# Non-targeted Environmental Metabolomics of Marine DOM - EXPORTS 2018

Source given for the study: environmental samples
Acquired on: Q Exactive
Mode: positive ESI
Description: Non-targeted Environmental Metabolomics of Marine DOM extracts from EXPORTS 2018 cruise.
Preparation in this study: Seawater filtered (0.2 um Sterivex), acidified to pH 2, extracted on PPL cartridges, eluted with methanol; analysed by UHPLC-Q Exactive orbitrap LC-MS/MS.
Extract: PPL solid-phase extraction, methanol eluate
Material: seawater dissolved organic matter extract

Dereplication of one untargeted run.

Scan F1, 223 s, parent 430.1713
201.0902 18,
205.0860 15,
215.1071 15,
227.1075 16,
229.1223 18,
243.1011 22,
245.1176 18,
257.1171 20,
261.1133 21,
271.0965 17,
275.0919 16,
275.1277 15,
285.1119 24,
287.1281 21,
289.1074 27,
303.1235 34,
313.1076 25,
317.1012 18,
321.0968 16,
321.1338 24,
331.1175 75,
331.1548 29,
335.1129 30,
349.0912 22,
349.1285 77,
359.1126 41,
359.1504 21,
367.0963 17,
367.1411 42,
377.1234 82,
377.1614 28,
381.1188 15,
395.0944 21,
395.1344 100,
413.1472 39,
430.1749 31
Likely formula C19H24O10 ([M+NH4]+, ion C19H28NO10+).

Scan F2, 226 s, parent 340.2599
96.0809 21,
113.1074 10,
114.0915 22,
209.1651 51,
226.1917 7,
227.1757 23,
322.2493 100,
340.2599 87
Composition C18H34N3O3+; not identified further.

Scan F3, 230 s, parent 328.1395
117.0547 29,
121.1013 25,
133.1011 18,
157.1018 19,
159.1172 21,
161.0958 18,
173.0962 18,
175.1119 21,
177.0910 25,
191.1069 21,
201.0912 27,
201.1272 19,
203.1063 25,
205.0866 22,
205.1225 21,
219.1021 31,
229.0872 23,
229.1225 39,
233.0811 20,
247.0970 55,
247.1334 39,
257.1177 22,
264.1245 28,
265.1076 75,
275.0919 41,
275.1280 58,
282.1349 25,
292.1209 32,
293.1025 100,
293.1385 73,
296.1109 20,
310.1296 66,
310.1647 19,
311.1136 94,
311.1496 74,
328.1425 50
Composition C15H22NO7+; not identified further.

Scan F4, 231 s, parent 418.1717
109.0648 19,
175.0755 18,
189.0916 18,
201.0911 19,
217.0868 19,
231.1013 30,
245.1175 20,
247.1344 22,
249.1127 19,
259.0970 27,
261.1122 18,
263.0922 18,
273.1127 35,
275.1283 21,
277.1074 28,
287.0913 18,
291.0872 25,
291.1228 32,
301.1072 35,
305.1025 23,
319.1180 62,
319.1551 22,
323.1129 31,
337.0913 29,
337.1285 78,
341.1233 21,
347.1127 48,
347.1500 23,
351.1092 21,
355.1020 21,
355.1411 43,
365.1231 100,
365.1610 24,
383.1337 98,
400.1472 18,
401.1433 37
Likely formula C18H24O10 ([M+NH4]+, ion C18H28NO10+).

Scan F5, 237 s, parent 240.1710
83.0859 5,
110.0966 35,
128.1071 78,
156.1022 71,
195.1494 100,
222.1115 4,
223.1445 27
Best ion formula, uncertain: C12H22N3O2+.
